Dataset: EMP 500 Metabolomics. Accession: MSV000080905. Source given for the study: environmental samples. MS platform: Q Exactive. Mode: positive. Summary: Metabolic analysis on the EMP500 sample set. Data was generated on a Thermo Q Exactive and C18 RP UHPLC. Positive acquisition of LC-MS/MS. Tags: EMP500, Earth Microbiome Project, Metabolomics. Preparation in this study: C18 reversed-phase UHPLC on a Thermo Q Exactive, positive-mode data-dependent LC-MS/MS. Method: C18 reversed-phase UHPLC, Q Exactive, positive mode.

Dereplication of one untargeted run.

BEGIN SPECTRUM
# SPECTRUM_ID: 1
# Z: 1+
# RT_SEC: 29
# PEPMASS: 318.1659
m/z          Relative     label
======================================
72.081       7821         C4H10N+
84.044       716          C4H6NO+
86.096       9999         C5H12N+
102.055      1444         C4H8NO2+
118.086      808          C5H12NO2+
130.050      1125         C5H8NO3+
143.118      3418         C7H15N2O+
148.060      1949         C5H10NO4+
155.082      617          C7H11N2O2+
157.134      1577         C8H17N2O+
171.113      948          C8H15N2O2+
171.149      3764         C9H19N2O+
173.092      1417         C7H13N2O3+
185.165      2232         C10H21N2O+
197.128      657          C10H17N2O2+
199.144      1449         C10H19N2O2+
201.087      1015         C8H13N2O4+
201.123      1135         C9H17N2O3+
205.082      710          C7H13N2O5+
213.160      758          C11H21N2O2+
229.118      589          C10H17N2O4+ loss of C3H7NO2
235.964      1006
END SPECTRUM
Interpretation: Likely formula C13H23N3O6 ([M+H]+, ion C13H24N3O6+).
Possible structures for C13H23N3O6 [M+H]+ (probability): Ala-Val-Glu, CC(N)C(=O)NC(C(=O)NC(CCC(=O)O)C(=O)O)C(C)C 9%; Val-Ala-Glu, CC(NC(=O)C(N)C(C)C)C(=O)NC(CCC(=O)O)C(=O)O 7%; Gly-Ile-Glu, CCC(C)C(NC(=O)CN)C(=O)NC(CCC(=O)O)C(=O)O 3%; other 81%

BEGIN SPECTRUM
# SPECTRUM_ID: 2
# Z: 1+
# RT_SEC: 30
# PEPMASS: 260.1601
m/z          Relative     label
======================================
70.065       1149         C4H8N+
72.081       1022         C4H10N+
83.060       3208         C4H7N2+
84.044       4167         C4H6NO+
84.081       1254         C5H10N+
86.096       9999         C5H12N+
115.087      740          C5H11N2O+
116.071      1102         C5H10NO2+
129.066      1074         C5H9N2O2+
130.086      890          C6H12NO2+
132.102      3254         C6H14NO2+
143.118      3088         C7H15N2O+
157.134      2132         C8H17N2O+
158.060      1466
171.113      997          C8H15N2O2+ loss of C3H7NO2
196.145      1181         C10H18N3O+ loss of CH2O2 + H2O
197.128      4892         C10H17N2O2+ loss of CH5NO2
214.143      923
228.134      1415         C10H18N3O3+ loss of CH4O
242.150      6576         C11H20N3O3+ loss of H2O
243.133      3034         C11H19N2O4+ loss of NH3
260.161      1531         C11H22N3O4+ precursor
END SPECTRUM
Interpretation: Likely formula C11H21N3O4 ([M+H]+, ion C11H22N3O4+). Likely class: Carboxylic acids and derivatives.
Possible structures for C11H21N3O4 [M+H]+ (probability): Gln-Ile, CCC(C)C(NC(=O)C(N)CCC(N)=O)C(=O)O 10%; Gln-Leu, CC(C)CC(NC(=O)C(N)CCC(N)=O)C(=O)O 6%; other 84%

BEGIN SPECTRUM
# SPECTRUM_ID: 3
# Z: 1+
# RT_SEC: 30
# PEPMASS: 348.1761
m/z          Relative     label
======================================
70.065       773          C4H8N+
72.081       1878         C4H10N+
74.060       1328         C3H8NO+
84.044       928          C4H6NO+
86.096       9999         C5H12N+
102.055      955          C4H8NO2+
118.086      1075         C5H12NO2+
120.065      1041         C4H10NO3+
130.050      975          C5H8NO3+
140.071      1210         C7H10NO2+
148.060      1203         C5H10NO4+
173.128      5566         C8H17N2O2+
183.113      1216         C9H15N2O2+
186.112      2309         C9H16NO3+
187.144      820          C9H19N2O2+
201.123      6064         C9H17N2O3+
203.102      2324         C8H15N2O4+
217.082      1230         C8H13N2O5+
229.118      1649         C10H17N2O4+
231.098      1515         C9H15N2O5+
293.149      1465
311.159      1062
END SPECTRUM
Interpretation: Likely formula C14H25N3O7 ([M+H]+, ion C14H26N3O7+). Likely class: Polypeptides.
Possible structures for C14H25N3O7 [M+H]+ (probability): Leu-Ser-Glu, CC(C)CC(N)C(=O)NC(CO)C(=O)NC(CCC(=O)O)C(=O)O 14%; other 86%

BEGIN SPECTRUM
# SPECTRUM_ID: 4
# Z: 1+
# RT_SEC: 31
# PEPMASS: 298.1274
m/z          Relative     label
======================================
70.065       806
85.028       741          C4H5O2+
87.044       1778         C4H7O2+
91.054       1289         C7H7+
101.060      1362
119.070      705
120.081      4318         C8H10N+
130.065      1089         C9H8N+
131.058      1817
132.081      2145         C9H10N+
144.081      1096         C10H10N+
151.039      877
156.081      1328         C11H10N+
162.091      701          C10H12NO+
166.086      1077         C9H12NO2+
198.091      1200         C13H12NO+
216.102      1860         C13H14NO2+ loss of CH6O4
234.112      9613         C13H16NO3+ loss of CH2O2 + H2O
252.122      1593         C13H18NO4+ loss of CH2O2
262.107      8046         C14H16NO4+ loss of 2 H2O
280.117      9999         C14H18NO5+ loss of H2O
281.121      691
END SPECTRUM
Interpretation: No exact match. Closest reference: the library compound, O=CC(NC(Cc1ccccc1)C(=O)O)C(O)C(O)C(O)CO ([M+H]+ 328.1391), shifted by -30.0106 (-CH2O). So [M+H]+ of C14H19NO6. The scaffold is a hypothesis.

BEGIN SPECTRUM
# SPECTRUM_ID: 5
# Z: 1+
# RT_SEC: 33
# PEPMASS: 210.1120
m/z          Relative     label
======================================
55.055       1500         C4H7+
70.065       983          C4H8N+
74.060       1961         C3H8NO+
76.039       1333         C2H6NO2+
83.049       738          C5H7O+
87.044       1919         C4H7O2+
94.065       718          C6H8N+
101.060      2986         C5H9O2+
107.049      2339         C7H7O+
110.060      5800         C6H8NO+
121.065      783          C8H9O+ loss of C3H7NO2
146.060      775          C9H8NO+ loss of C2H8O2
162.055      641          C9H8NO2+ loss of C2H8O
164.107      899          C10H14NO+ loss of CH2O2
167.070      2370         C9H11O3+ loss of C2H5N
168.075      834
182.081      957          C9H12NO3+ loss of C2H4
191.118      1474
192.065      607
192.102      1437         C11H14NO2+ loss of H2O
193.134      1285
210.112      9999         C11H16NO3+ precursor
END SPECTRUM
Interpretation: Likely formula C11H15NO3 ([M+H]+, ion C11H16NO3+).

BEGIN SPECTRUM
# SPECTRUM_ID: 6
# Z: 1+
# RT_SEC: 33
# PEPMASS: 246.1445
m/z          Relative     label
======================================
69.070       2236         C5H9+
70.065       1442         C4H8N+
72.081       1185         C4H10N+
86.096       8085         C5H12N+
87.055       5292         C3H7N2O+
88.039       1415         C3H6NO2+
98.024       1118         C4H4NO2+
104.053      2065
110.024      2132         C5H4NO2+
116.071      3921         C5H10NO2+
132.102      3230         C6H14NO2+
141.102      7162         C7H13N2O+
143.118      2746         C7H15N2O+
155.118      1084         C8H15N2O+ loss of C2H5NO3
166.086      9999         C9H12NO2+ loss of CH8N2O2
183.113      1622         C9H15N2O2+ loss of CH5NO2
187.108      6557         C8H15N2O3+ loss of C2H5NO
200.141      2269
201.123      1736         C9H17N2O3+ loss of CH3NO
212.092      9657
229.118      4087         C10H17N2O4+ loss of NH3
246.143      1154         C10H20N3O4+ precursor
END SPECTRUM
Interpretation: Likely formula C10H19N3O4 ([M+H]+, ion C10H20N3O4+). Likely class: Carboxylic acids and derivatives.
Possible structures for C10H19N3O4 [M+H]+ (probability): Asparaginyl-Isoleucine, CCC(C)C(NC(=O)C(N)CC(N)=O)C(=O)O 18%; Asn-Leu, CC(C)CC(NC(=O)C(N)CC(N)=O)C(=O)O 4%; other 78%

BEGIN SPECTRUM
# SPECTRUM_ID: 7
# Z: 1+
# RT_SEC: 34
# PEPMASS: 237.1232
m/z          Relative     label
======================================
70.065       2018         C4H8N+
72.081       576          C4H10N+
84.081       405          C5H10N+
86.096       781          C5H12N+
87.044       543          C4H7O2+
98.060       422          C5H8NO+
102.055      470          C4H8NO2+
104.049      365
105.033      9999         C7H5O+
120.081      8407         C8H10N+
121.084      344
129.102      403          C6H13N2O+
138.054      348
146.060      356
173.107      1698         C11H13N2+ loss of CH2O2 + H2O
174.055      712          C10H8NO2+ loss of C2H9NO
174.091      441          C11H12NO+ loss of CH5NO2
192.102      677          C11H14NO2+ loss of CH3NO
201.102      4409         C12H13N2O+ loss of 2 H2O
219.113      2771         C12H15N2O2+ loss of H2O
220.097      1015         C12H14NO3+ loss of NH3
237.123      1850         C12H17N2O3+ precursor
END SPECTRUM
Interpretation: Composition C12H17N2O3+; not identified further.

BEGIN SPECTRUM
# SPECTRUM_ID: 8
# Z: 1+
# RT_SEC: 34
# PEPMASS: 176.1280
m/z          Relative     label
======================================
70.065       1146         C4H8N+
81.070       2342         C6H9+ loss of C2H9NO3
87.044       1897         C4H7O2+ loss of C4H11NO
88.039       2403         C3H6NO2+ loss of C5H12O
95.085       1795         C7H11+ loss of CH7NO3
97.065       1804         C6H9O+ loss of C2H9NO2
98.096       7084         C6H12N+ loss of C2H6O3
99.080       746          C6H11O+ loss of C2H7NO2
100.112      2903         C6H14N+ loss of C2H4O3
107.049      710
112.112      786          C7H14N+ loss of CH2O2 + H2O
116.107      9999         C6H14NO+ loss of C2H4O2
123.080      2121         C8H11O+ loss of 2 H2O + NH3
125.002      1200
128.951      1294
140.107      1211         C8H14NO+ loss of 2 H2O
141.091      2110         C8H13O2+ loss of H2O + NH3
146.961      1051
148.097      1566         C6H14NO3+ loss of C2H4
158.117      4025         C8H16NO2+ loss of H2O
159.065      795
176.129      2439         C8H18NO3+ precursor
END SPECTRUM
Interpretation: Likely formula C8H17NO3 ([M+H]+, ion C8H18NO3+). Likely class: Carboxylic acids and derivatives.
Possible structures for C8H17NO3 [M+H]+ (probability): CCCCC(O)C(N)CC(=O)O (in silico) 5%; Statine, CC(C)CC(N)C(O)CC(=O)O 5%; other 90%

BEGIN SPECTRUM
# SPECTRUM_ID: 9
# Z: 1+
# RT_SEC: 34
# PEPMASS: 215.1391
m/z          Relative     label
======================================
55.055       283          C4H7+
70.065       1233         C4H8N+ pyrrolinium (proline/pyrrolidine immonium)
72.081       5317         C4H10N+ valine immonium
86.096       300          C5H12N+
116.071      9999         C5H10NO2+ loss of C5H9NO
117.074      282
151.075      247
155.070      376
198.076      345
215.139      1074         C10H19N2O3+ precursor
END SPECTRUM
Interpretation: Putatively Valylproline (C10H18N2O3, [M+H]+): CC(C)C(N)C(=O)N1CCCC1C(=O)O Stereochemistry is not determined. Belongs to Carboxylic acids and derivatives.

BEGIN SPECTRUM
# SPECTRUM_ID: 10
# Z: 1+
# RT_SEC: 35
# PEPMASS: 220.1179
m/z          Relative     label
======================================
57.070       308          C4H9+
60.045       502
69.070       361          C5H9+
72.045       880          C3H6NO+
73.029       277          C3H5O2+
85.065       763          C5H9O+
86.096       449          C5H12N+
90.055       9999         C3H8NO2+
91.058       782
95.049       411          C6H7O+
98.024       714          C4H4NO2+
103.075      770          C5H11O2+
116.034      1615         C4H6NO3+
124.076      1105         C7H10NO+ loss of C2H8O4
142.086      630          C7H12NO2+ loss of C2H6O3
144.102      490
175.087      365
184.097      2086         C9H14NO3+ loss of 2 H2O
185.100      606
202.107      2783         C9H16NO4+ loss of H2O
203.111      749
220.118      2715         C9H18NO5+ precursor
END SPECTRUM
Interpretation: C9H17NO5, seen as [M+H]+. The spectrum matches pantothenic acid, CC(C)(CO)C(O)C(=O)NCCC(=O)O (MSI level 2). Class: Organic oxygen compounds > Organooxygen compounds.

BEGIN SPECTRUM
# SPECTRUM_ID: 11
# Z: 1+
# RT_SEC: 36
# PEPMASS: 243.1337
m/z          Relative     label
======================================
70.065       1351         C4H8N+
72.081       600          C4H10N+
83.060       1632         C4H7N2+
84.044       6191         C4H6NO+
84.081       846          C5H10N+
86.096       9999         C5H12N+
100.076      431          C5H10NO+
112.037      535
112.076      532          C6H10NO+
114.066      790
114.091      618          C6H12NO+
129.066      841          C5H9N2O2+
129.102      1008         C6H13N2O+
132.102      6010         C6H14NO2+
141.066      558          C6H9N2O2+
153.053      444
162.055      504          C9H8NO2+ loss of C2H11NO2
164.071      1216         C9H10NO2+ loss of C2H9NO2
171.076      816          C7H11N2O3+ loss of C4H8O
197.128      5532         C10H17N2O2+ loss of CH2O2
225.125      874
243.135      3989         C11H19N2O4+ precursor
END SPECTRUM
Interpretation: Composition C11H19N2O4+; not identified further.

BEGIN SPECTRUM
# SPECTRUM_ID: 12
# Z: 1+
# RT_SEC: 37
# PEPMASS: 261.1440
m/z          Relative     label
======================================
72.081       1708         C4H10N+
83.060       1244         C4H7N2+
84.044       7289         C4H6NO+
86.096       9999         C5H12N+
87.100       469
101.071      490          C4H9N2O+
102.055      1894         C4H8NO2+
129.066      1244         C5H9N2O2+
130.050      437          C5H8NO3+
132.102      8803         C6H14NO2+
133.105      375
141.066      731          C6H9N2O2+
143.118      631          C7H15N2O+
144.066      667          C6H10NO3+
162.076      1559         C6H12NO4+ loss of C5H9NO
196.145      383
197.128      9389         C10H17N2O2+ loss of CH2O2 + H2O
198.131      771
225.124      753          C11H17N2O3+ loss of 2 H2O
242.150      2602
243.133      6840         C11H19N2O4+ loss of H2O
244.136      664
END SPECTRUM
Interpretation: Likely formula C11H20N2O5 ([M+H]+, ion C11H21N2O5+). Likely class: Carboxylic acids and derivatives.
Possible structures for C11H20N2O5 [M+H]+ (probability): glutamylisoleucine, CCC(C)C(NC(=O)C(N)CCC(=O)O)C(=O)O 43%; Glu-Leu, CC(C)CC(NC(=O)C(N)CCC(=O)O)C(=O)O 3%; gamma-Glu-Ile, CCC(C)C(NC(=O)CCC(N)C(=O)O)C(=O)O 3%; other 51%

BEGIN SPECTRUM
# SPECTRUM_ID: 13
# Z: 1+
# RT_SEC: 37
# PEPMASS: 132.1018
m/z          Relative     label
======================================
56.965       212
57.034       496          C3H5O+ loss of C3H9NO
69.070       361
72.081       247
72.937       1071
86.096       9999         C5H12N+ loss of CH2O2
87.044       262
87.100       370
88.004       246
90.948       578
99.003       391
113.964      757
122.019      916
132.102      418          C6H14NO2+ precursor
END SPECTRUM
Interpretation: Likely formula C6H13NO2 ([M+H]+, ion C6H14NO2+). Likely class: Carboxylic acids and derivatives.
Possible structures for C6H13NO2 [M+H]+ (probability): Leucine, CC(C)CC(N)C(=O)O 9%; Isoleucine, CCC(C)C(N)C(=O)O 9%; Norleucine, CCCCC(N)C(=O)O 5%; other 77%

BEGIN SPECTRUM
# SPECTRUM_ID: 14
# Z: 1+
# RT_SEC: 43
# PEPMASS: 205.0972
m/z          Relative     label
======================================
118.065      743          C8H8N+ loss of C3H5NO2
132.081      490          C9H10N+ loss of C2H3NO2
144.081      1271         C10H10N+ loss of CH3NO2
146.060      7709         C9H8NO+ loss of C2H5NO
147.063      347
159.092      826          C10H11N2+ loss of CH2O2
170.060      446          C11H8NO+ loss of H2O + NH3
188.071      9999         C11H10NO2+ loss of NH3
189.074      578
205.097      227          C11H13N2O2+ precursor
END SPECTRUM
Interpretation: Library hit: Tryptophan; C11H12N2O2; [M+H]+; c12ccccc1[nH]cc2CC(N)C(=O)O. The isomer O=C(O)CNCc1c[nH]c2ccccc12 fits about as well.

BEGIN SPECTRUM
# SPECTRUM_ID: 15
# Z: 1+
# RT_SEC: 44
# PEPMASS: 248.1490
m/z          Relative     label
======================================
70.065       1144         C4H8N+
84.081       535          C5H10N+
86.096       2915         C5H12N+
87.100       538
88.039       1778         C3H6NO2+
104.053      841
107.049      666          C7H7O+
109.101      839          C8H13+
116.071      1723         C5H10NO2+
132.102      1369         C6H14NO2+
152.107      594          C9H14NO+ loss of C2H8O4
168.139      969          C10H18NO+ loss of CH4O4
170.117      9999         C9H16NO2+ loss of C2H6O3
171.065      726          C8H11O4+ loss of C3H11NO
172.133      845          C9H18NO2+ loss of C2H4O3
188.127      859          C9H18NO3+ loss of C2H4O2
194.118      779          C11H16NO2+ loss of 3 H2O
201.123      712
212.128      2123         C11H18NO3+ loss of 2 H2O
230.138      1306         C11H20NO4+ loss of H2O
231.068      914
248.149      5224         C11H22NO5+ precursor
END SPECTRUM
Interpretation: Likely formula C11H21NO5 ([M+H]+, ion C11H22NO5+).

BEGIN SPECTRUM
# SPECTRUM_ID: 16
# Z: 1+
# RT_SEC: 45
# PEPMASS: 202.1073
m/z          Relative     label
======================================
70.065       1998         C4H8N+
71.049       2893         C4H7O+
72.081       3496         C4H10N+
84.081       1584         C5H10N+
86.060       4248         C4H8NO+
86.097       6093         C5H12N+
95.086       1971         C7H11+
112.076      4179         C6H10NO+ loss of C3H6O3
113.060      1590         C6H9O2+ loss of C3H7NO2
132.102      4809         C6H14NO2+ loss of C3H2O2
138.091      7992         C8H12NO+ loss of CH2O2 + H2O
138.128      1891
139.075      2663         C8H11O2+ loss of CH5NO2
140.107      1869         C8H14NO+ loss of CH2O3
142.086      1891         C7H12NO2+ loss of C2H4O2
156.102      9272         C8H14NO2+ loss of CH2O2
156.138      2339
158.118      2661         C8H16NO2+ loss of CO2
166.086      4150         C9H12NO2+ loss of 2 H2O
184.097      9999         C9H14NO3+ loss of H2O
184.133      3108
202.107      6225         C9H16NO4+ precursor
END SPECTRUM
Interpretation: Composition C9H16NO4+; not identified further. Likely class: Carboxylic acids and derivatives.

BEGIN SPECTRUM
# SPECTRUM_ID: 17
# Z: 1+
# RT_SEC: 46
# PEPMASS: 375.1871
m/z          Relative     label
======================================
70.065       2920         C4H8N+
72.081       2064         C4H10N+
84.044       2612         C4H6NO+
84.081       1286         C5H10N+
86.097       9999         C5H12N+
87.055       1907         C3H7N2O+
88.039       1730         C3H6NO2+
102.055      4016         C4H8NO2+
115.050      648          C4H7N2O2+
132.102      4336         C6H14NO2+
133.061      2988         C4H9N2O3+
143.117      680          C7H15N2O+
181.061      1952         C8H9N2O3+
185.055      682          C7H9N2O4+
199.071      1739         C8H11N2O4+
213.124      1611         C10H17N2O3+
216.098      2917         C8H14N3O4+
226.082      2690         C9H12N3O4+
227.066      1704         C9H11N2O5+
243.133      720          C11H19N2O4+
244.092      3779         C9H14N3O5+
294.144      648          C14H20N3O4+ loss of CH7NO3
END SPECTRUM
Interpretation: Likely formula C15H26N4O7 ([M+H]+, ion C15H27N4O7+).
Possible structures for C15H26N4O7 [M+H]+ (probability): Asn-Glu-Ile, CCC(C)C(NC(=O)C(CCC(=O)O)NC(=O)C(N)CC(N)=O)C(=O)O 9%; Asn-Glu-Leu, CC(C)CC(NC(=O)C(CCC(=O)O)NC(=O)C(N)CC(N)=O)C(=O)O 6%; other 85%

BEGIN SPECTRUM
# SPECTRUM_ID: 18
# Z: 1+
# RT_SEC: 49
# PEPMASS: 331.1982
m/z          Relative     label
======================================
70.065       1651         C4H8N+
72.081       5122         C4H10N+
86.096       9999         C5H12N+
89.071       1645         C3H9N2O+
102.055      843          C4H8NO2+
107.049      833          C7H7O+
116.071      820          C5H10NO2+
132.102      1644         C6H14NO2+
155.081      1233         C7H11N2O2+
169.097      1092         C8H13N2O2+
173.092      1195         C7H13N2O3+
183.077      857          C8H11N2O3+
185.165      2417         C10H21N2O+
186.124      2510         C8H16N3O2+
187.108      1761         C8H15N2O3+
199.181      1099         C11H23N2O+
200.103      1012         C8H14N3O3+
201.088      803          C8H13N2O4+
213.160      1110         C11H21N2O2+
214.118      804          C9H16N3O3+
313.182      987
331.199      1920         C14H27N4O5+ precursor
END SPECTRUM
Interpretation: Likely formula C14H26N4O5 ([M+H]+, ion C14H27N4O5+).
Possible structures for C14H26N4O5 [M+H]+ (probability): Gln-Ala-Ile, CCC(C)C(NC(=O)C(C)NC(=O)C(N)CCC(N)=O)C(=O)O 6%; Gln-Ala-Leu, CC(C)CC(NC(=O)C(C)NC(=O)C(N)CCC(N)=O)C(=O)O 5%; other 89%

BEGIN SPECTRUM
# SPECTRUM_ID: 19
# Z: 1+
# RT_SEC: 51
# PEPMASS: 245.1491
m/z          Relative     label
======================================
70.065       9999         C4H8N+
72.081       2954         C4H10N+
74.024       2372         C2H4NO2+
84.081       6669         C5H10N+
86.060       1564         C4H8NO+
86.097       2817         C5H12N+
109.101      2409         C8H13+
114.091      3112         C6H12NO+
115.087      2900         C5H11N2O+
126.091      7197         C7H12NO+
128.107      1838         C7H14NO+
129.102      1776         C6H13N2O+
140.107      9003         C8H14NO+
157.097      2070         C7H13N2O2+ loss of C4H8O2
173.117      1857         C9H17O3+ loss of C2H4N2O
182.118      3650         C10H16NO2+ loss of CH5NO2
185.129      2634         C9H17N2O2+ loss of C2H4O2
188.071      3056
200.128      4062         C10H18NO3+ loss of CH3NO
203.138      2402         C9H19N2O3+ loss of C2H2O
227.139      3982         C11H19N2O3+ loss of H2O
245.150      1721         C11H21N2O4+ precursor
END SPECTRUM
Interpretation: Likely formula C11H20N2O4 ([M+H]+, ion C11H21N2O4+).
Possible structures for C11H20N2O4 [M+H]+ (probability): CCCC(=O)NCCCC(NC(C)=O)C(=O)O 23%; CCCC(=O)NC(CCCNC(C)=O)C(=O)O (in silico) 6%; 2-acetamido-6-(propanoylamino)hexanoic acid, CCC(=O)NCCCCC(NC(C)=O)C(=O)O (in silico) 3%; other 68%

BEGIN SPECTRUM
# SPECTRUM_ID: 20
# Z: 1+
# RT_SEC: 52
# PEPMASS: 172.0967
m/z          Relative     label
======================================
70.065       2440         C4H8N+
81.070       1410         C6H9+ loss of C2H5NO3
89.071       1738
90.903       1444
97.065       1833         C6H9O+ loss of C2H5NO2
107.950      1308
109.065      2198         C7H9O+ loss of CH5NO2
111.044      1942         C6H7O2+ loss of C2H7NO
112.076      7074         C6H10NO+ loss of C2H4O2
122.019      2051
125.060      2087         C7H9O2+ loss of CH5NO
125.961      1241
126.091      4101         C7H12NO+ loss of CH2O2
130.086      2351         C6H12NO2+ loss of C2H2O
130.966      2680
131.930      2221
137.060      2575         C8H9O2+ loss of H2O + NH3
148.977      5854
149.940      5756
150.014      3757
154.086      9999         C8H12NO2+ loss of H2O
172.097      1810         C8H14NO3+ precursor
END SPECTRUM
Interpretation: Composition C8H14NO3+; not identified further.

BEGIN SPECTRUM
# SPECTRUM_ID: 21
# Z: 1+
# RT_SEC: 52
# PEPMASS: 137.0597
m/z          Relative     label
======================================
55.018       316
55.935       902
56.965       1181
67.055       803          C5H7+ loss of C3H2O2
79.054       940          C6H7+ loss of C2H2O2
81.070       4033         C6H9+ loss of C2O2
91.054       9999         C7H7+ loss of CH2O2
92.058       1511
93.070       872          C7H9+ loss of CO2
94.041       295
95.049       797          C6H7O+ loss of C2H2O
95.086       579
109.065      4155         C7H9O+ loss of CO
110.060      602
114.971      2043
119.049      1163         C8H7O+ loss of H2O
120.044      1780
121.065      1286
122.036      1192         C7H6O2+•
126.044      259
128.951      1230
137.060      9989         C8H9O2+ precursor
END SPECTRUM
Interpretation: Composition C8H9O2+; not identified further.

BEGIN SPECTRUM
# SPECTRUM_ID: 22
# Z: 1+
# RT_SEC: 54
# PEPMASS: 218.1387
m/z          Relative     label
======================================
69.070       959          C5H9+
86.060       1379         C4H8NO+
86.097       1277         C5H12N+
87.044       2290         C4H7O2+
95.085       1135         C7H11+
109.101      879          C8H13+
137.096      851          C9H13O+ loss of CH7NO3
140.107      2646         C8H14NO+ loss of C2H6O3
143.071      1485         C7H11O3+ loss of C3H9NO
154.086      1398         C8H12NO2+ loss of C2H8O2
154.123      5624         C9H16NO+ loss of CH2O2 + H2O
158.118      9999         C8H16NO2+ loss of C2H4O2
161.081      972          C7H13O4+ loss of C3H7N
172.097      1521         C8H14NO3+ loss of C2H6O
172.133      6035         C9H18NO2+ loss of CH2O2
172.942      1609
174.055      1437
190.953      2126
194.944      867
200.092      875
200.128      2392         C10H18NO3+ loss of H2O
218.139      4355         C10H20NO4+ precursor
END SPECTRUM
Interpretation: Composition C10H20NO4+; not identified further. Likely class: Carboxylic acids and derivatives.

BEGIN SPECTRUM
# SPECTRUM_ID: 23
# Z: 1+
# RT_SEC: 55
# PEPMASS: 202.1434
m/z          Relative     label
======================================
70.066       2619         C4H8N+
71.049       3352         C4H7O+
81.070       2120         C6H9+
86.060       4899         C4H8NO+
86.096       3393         C5H12N+
93.070       2398         C7H9+
95.086       3186         C7H11+
107.085      2082         C8H11+ loss of C2H9NO3
121.101      2102         C9H13+ loss of CH7NO3
129.070      4851
140.107      3210         C8H14NO+ loss of C2H6O2
149.096      2252         C10H13O+ loss of 2 H2O + NH3
156.081      4897
156.102      3369         C8H14NO2+ loss of C2H6O
156.138      2088         C9H18NO+ loss of CH2O2
158.118      6166         C8H16NO2+ loss of C2H4O
166.122      3755         C10H16NO+ loss of 2 H2O
174.076      2114
184.007      3139
184.097      2483
184.133      9608         C10H18NO2+ loss of H2O
202.144      9999         C10H20NO3+ precursor
END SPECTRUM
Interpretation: Likely formula C10H19NO3 ([M+H]+, ion C10H20NO3+).

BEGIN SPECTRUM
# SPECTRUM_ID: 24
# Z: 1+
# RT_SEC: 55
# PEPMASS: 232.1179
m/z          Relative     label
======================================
55.055       399
72.081       7680         C4H10N+
73.084       505
74.060       340
84.081       358
86.060       707          C4H8NO+
86.096       9999         C5H12N+
87.100       1084
100.076      650          C5H10NO+
102.055      330
116.070      444          C5H10NO2+
117.074      518
118.075      566
118.086      369
132.102      836          C6H14NO2+
137.060      299
151.076      556          C9H11O2+ loss of CH7NO3
179.070      261
185.165      486
186.091      370
186.112      422          C9H16NO3+ loss of CH2O2
214.107      291
END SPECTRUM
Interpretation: Likely formula C10H17NO5 ([M+H]+, ion C10H18NO5+). Likely class: Carboxylic acids and derivatives.

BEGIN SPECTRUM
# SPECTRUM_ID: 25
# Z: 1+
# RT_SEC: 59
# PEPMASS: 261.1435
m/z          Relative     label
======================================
69.070       213
72.081       298
84.044       2988         C4H6NO+
86.060       215          C4H8NO+
86.096       9999         C5H12N+
87.100       257
102.055      292          C4H8NO2+
130.050      1356         C5H8NO3+
132.102      6171         C6H14NO2+
133.105      229
142.050      205          C6H8NO3+
144.081      226
148.060      315
183.112      254
198.112      1462         C10H16NO3+ loss of CH5NO2
244.118      1188         C11H18NO5+ loss of NH3
END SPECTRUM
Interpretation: [M+H]+ of gamma-Glutamylleucine (C11H20N2O5); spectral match. CC(C)CC(NC(=O)CCC(N)C(=O)O)C(=O)O Regioisomers cannot be ruled out by MS2.
